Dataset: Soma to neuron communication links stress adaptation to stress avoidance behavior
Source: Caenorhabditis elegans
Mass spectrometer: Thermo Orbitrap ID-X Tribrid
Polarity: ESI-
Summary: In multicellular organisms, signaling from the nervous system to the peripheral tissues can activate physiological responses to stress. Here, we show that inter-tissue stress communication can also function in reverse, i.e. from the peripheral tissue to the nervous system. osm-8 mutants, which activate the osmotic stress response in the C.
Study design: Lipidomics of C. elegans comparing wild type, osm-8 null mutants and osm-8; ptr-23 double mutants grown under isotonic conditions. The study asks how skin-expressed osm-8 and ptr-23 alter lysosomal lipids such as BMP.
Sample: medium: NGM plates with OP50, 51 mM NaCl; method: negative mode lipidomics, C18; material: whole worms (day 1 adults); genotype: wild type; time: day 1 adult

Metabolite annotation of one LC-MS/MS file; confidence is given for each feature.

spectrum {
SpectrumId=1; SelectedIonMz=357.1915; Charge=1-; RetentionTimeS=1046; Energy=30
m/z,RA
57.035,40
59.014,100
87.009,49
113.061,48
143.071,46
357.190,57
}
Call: Composition C18H29O7-; not identified further.
Assigned peaks: 57.035 = C3H5O-; 59.014 = C2H3O2-; 87.009 = C3H3O3-; 113.061 = C6H9O2-; 143.071 = C7H11O3-; 357.190 = C18H29O7- (precursor)

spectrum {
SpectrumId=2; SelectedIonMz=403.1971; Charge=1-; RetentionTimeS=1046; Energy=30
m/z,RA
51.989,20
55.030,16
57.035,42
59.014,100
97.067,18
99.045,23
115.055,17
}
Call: Composition C19H31O9-; not identified further.
Assigned peaks: 57.035 = C3H5O-; 59.014 = C2H3O2-; 97.067 = C6H9O-; 99.045 = C5H7O2-; 115.055 = C9H7-

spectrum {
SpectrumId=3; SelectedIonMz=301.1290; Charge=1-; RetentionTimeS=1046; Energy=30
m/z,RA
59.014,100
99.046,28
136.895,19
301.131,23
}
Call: Composition C14H21O7-; not identified further.
Assigned peaks: 59.014 = C2H3O2-; 99.046 = C5H7O2-; 301.131 = C14H21O7- (precursor)

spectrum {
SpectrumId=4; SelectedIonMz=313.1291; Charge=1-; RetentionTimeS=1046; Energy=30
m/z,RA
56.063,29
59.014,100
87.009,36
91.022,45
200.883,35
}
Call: Composition C15H21O7-; not identified further. This ion alone may not settle the call.
Assigned peaks: 59.014 = C2H3O2-; 87.009 = C3H3O3-

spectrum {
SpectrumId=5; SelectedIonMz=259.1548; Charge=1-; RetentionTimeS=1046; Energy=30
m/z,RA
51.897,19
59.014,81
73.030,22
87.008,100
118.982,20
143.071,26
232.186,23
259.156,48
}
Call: Composition C13H23O5-; not identified further.
Assigned peaks: 59.014 = C2H3O2-; 73.030 = C3H5O2- loss of C10H18O3; 87.008 = C3H3O3- loss of C10H20O2; 143.071 = C7H11O3- loss of C6H12O2; 259.156 = C13H23O5- (precursor)

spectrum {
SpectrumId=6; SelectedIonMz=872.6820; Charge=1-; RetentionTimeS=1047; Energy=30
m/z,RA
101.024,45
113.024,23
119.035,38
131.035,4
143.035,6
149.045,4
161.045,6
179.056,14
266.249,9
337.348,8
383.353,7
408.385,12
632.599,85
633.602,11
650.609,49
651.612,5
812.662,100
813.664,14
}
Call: Ion C49H94NO11-, likely [M+CH3COO]- of C47H91NO9; structure open. Class: Sphingolipids.
Assigned peaks: 101.024 = C4H5O3-; 113.024 = C5H5O3-; 119.035 = C4H7O4-; 143.035 = C6H7O4-; 161.045 = C6H9O5-; 179.056 = C6H11O6-; 266.249 = C17H32NO-; 337.348 = C23H45O-; 383.353 = C24H47O3-; 408.385 = C26H50NO2-; 632.599 = C41H78NO3-; 650.609 = C41H80NO4-; 812.662 = C47H90NO9- loss of C2H4O2

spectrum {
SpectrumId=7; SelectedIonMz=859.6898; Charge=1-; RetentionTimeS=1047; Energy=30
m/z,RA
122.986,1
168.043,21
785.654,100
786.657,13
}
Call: [M+CH3COO]- of SM 41:1;O2, C46H93N2O6P.
Assigned peaks: 168.043 = C4H11NO4P-; 785.654 = C45H90N2O6P- loss of C3H6O2

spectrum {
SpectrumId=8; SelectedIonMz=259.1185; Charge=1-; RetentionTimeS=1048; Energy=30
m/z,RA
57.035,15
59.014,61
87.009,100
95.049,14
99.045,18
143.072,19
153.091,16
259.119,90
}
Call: Composition C12H19O6-; not identified further.
Assigned peaks: 57.035 = C3H5O-; 59.014 = C2H3O2-; 87.009 = C3H3O3- loss of C9H16O3; 99.045 = C5H7O2- loss of C7H12O4; 143.072 = C7H11O3- loss of C5H8O3; 153.091 = C9H13O2- loss of C3H6O4; 259.119 = C12H19O6- (precursor)

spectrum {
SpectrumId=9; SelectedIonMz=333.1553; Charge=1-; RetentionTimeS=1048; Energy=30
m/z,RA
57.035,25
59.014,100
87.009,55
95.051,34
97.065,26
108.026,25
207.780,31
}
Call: Composition C15H25O8-; not identified further.
Assigned peaks: 57.035 = C3H5O-; 59.014 = C2H3O2-; 87.009 = C3H3O3-; 95.051 = C6H7O-; 97.065 = C6H9O-

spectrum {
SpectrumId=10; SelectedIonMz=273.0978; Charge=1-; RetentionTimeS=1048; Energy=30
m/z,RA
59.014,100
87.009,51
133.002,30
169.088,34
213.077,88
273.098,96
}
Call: Composition C12H17O7-; not identified further.
Assigned peaks: 59.014 = C2H3O2-; 87.009 = C3H3O3- loss of C9H14O4; 169.088 = C9H13O3- loss of C3H4O4; 213.077 = C10H13O5- loss of C2H4O2; 273.098 = C12H17O7- (precursor)

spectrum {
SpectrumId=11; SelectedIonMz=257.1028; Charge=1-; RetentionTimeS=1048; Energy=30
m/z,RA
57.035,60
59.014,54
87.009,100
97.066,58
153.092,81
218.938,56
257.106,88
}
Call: Composition C12H17O6-; not identified further.
Assigned peaks: 57.035 = C3H5O-; 59.014 = C2H3O2- loss of C10H14O4; 87.009 = C3H3O3- loss of C9H14O3; 97.066 = C6H9O- loss of C6H8O5; 153.092 = C9H13O2- loss of C3H4O4; 257.106 = C12H17O6- (precursor)

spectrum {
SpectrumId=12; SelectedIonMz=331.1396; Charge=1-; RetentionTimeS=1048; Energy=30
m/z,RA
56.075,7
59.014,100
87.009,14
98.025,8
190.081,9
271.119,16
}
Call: Composition C15H23O8-; not identified further.
Assigned peaks: 59.014 = C2H3O2-; 87.009 = C3H3O3-; 271.119 = C13H19O6- loss of C2H4O2

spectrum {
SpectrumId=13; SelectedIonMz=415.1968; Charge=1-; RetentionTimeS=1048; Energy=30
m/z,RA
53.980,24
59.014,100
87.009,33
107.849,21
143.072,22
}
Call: Composition C20H31O9-; not identified further.
Assigned peaks: 59.014 = C2H3O2-; 87.009 = C3H3O3-; 143.072 = C7H11O3-

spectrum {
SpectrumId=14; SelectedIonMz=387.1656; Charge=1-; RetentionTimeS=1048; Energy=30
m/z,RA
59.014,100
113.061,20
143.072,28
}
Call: Composition C18H27O9-; not identified further.
Assigned peaks: 59.014 = C2H3O2-; 113.061 = C6H9O2-; 143.072 = C7H11O3-

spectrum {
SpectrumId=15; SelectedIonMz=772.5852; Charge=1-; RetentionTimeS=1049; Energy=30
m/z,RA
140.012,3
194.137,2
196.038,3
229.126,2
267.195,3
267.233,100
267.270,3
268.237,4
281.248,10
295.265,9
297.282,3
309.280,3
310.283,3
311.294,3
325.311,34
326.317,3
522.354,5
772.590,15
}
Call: Fragments are those of a phosphatidylethanolamine. Mass fits PE 17:1_21:0, C43H84NO8P, as [M-H]-.
Assigned peaks: 267.233 = C17H31O2-; 281.248 = C18H33O2-; 325.311 = C21H41O2-; 772.590 = C43H83NO8P- (precursor)

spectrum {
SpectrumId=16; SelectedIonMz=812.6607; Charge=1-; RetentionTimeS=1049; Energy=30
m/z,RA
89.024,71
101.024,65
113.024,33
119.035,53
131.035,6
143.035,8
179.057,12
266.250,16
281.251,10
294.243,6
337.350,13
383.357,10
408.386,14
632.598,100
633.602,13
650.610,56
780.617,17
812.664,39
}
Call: [M-H]- of HexCer 41:1;O3, C47H91NO9.
Assigned peaks: 89.024 = C3H5O3-; 101.024 = C4H5O3-; 113.024 = C5H5O3-; 119.035 = C4H7O4-; 131.035 = C5H7O4-; 143.035 = C6H7O4-; 179.057 = C6H11O6-; 266.250 = C17H32NO-; 294.243 = C18H32NO2-; 408.386 = C26H50NO2-; 632.598 = C41H78NO3- loss of C6H12O6; 650.610 = C41H80NO4- loss of C6H10O5; 812.664 = C47H90NO9- (precursor)

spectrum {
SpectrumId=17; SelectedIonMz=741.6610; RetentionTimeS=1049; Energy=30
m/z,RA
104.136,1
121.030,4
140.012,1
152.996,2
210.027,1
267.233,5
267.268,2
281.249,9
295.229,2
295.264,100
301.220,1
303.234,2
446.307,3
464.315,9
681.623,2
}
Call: Unknown.

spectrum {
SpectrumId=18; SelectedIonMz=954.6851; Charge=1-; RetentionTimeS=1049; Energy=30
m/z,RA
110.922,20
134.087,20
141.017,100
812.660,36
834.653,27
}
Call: Not annotated.

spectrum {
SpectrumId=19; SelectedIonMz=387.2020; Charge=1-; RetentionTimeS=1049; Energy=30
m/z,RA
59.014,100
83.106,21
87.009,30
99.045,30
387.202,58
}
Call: Composition C19H31O8-; not identified further.
Assigned peaks: 59.014 = C2H3O2-; 87.009 = C3H3O3-; 99.045 = C5H7O2-; 387.202 = C19H31O8- (precursor)

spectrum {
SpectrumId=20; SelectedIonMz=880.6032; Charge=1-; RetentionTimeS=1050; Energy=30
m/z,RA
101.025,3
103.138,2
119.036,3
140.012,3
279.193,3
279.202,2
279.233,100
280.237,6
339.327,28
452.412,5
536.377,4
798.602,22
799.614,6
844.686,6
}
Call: Unknown.

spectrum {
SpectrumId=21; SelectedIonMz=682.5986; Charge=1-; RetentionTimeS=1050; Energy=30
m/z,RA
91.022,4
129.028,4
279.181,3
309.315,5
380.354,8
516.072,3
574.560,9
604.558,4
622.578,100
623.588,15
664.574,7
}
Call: Composition C41H80NO6-; not identified further.
Assigned peaks: 380.354 = C24H46NO2-; 622.578 = C39H76NO4- loss of C2H4O2

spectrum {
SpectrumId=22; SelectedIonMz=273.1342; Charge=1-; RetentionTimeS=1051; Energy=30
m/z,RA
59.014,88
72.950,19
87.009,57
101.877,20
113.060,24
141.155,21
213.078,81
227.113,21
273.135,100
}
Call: Composition C13H21O6-; not identified further.
Assigned peaks: 59.014 = C2H3O2-; 87.009 = C3H3O3- loss of C10H18O3; 113.060 = C6H9O2- loss of C7H12O4; 273.135 = C13H21O6- (precursor)

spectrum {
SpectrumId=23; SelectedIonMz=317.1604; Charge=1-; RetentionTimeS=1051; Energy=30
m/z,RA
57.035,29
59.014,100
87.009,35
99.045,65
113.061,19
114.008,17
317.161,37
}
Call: Composition C15H25O7-; not identified further.
Assigned peaks: 57.035 = C3H5O-; 59.014 = C2H3O2-; 87.009 = C3H3O3-; 99.045 = C5H7O2-; 113.061 = C6H9O2-; 317.161 = C15H25O7- (precursor)

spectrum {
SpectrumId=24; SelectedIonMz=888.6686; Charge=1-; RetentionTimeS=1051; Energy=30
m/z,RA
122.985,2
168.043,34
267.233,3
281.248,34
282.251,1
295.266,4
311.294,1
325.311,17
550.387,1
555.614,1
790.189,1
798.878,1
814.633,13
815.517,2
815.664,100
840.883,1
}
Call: Lipid: PC 18:1_21:0 (C47H92NO8P, [M+CH3COO]-).
Assigned peaks: 168.043 = C4H11NO4P-; 281.248 = C18H33O2-; 325.311 = C21H41O2-; 814.633 = C46H89NO8P- loss of C3H6O2

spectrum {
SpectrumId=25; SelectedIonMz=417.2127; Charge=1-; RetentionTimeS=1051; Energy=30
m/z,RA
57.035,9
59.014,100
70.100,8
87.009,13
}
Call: Composition C20H33O9-; not identified further.
Assigned peaks: 57.035 = C3H5O-; 59.014 = C2H3O2-; 87.009 = C3H3O3-

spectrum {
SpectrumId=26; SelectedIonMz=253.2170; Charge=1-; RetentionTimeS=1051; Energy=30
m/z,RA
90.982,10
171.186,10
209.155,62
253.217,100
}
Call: Composition C16H29O2-; not identified further. May be an in-source fragment.
Assigned peaks: 209.155 = C13H21O2- loss of C3H8; 253.217 = C16H29O2- (precursor)

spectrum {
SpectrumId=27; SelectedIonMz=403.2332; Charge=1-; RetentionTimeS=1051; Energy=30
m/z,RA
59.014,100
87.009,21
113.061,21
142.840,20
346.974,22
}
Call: Composition C20H35O8-; not identified further.
Assigned peaks: 59.014 = C2H3O2-; 87.009 = C3H3O3-; 113.061 = C6H9O2-

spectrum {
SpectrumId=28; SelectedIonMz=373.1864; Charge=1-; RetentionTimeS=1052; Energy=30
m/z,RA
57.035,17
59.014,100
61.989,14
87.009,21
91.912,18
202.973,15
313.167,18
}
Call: Composition C18H29O8-; not identified further.
Assigned peaks: 57.035 = C3H5O-; 59.014 = C2H3O2-; 87.009 = C3H3O3-

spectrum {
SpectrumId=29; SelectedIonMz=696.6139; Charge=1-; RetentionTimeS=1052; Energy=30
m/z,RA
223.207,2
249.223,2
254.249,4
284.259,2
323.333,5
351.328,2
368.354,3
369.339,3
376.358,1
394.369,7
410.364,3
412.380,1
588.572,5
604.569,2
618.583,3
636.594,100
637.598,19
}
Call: Composition C42H82NO6-; not identified further.
Assigned peaks: 254.249 = C16H32NO-; 323.333 = C22H43O-; 394.369 = C25H48NO2-; 588.572 = C39H74NO2- loss of C3H8O4; 636.594 = C40H78NO4- loss of C2H4O2
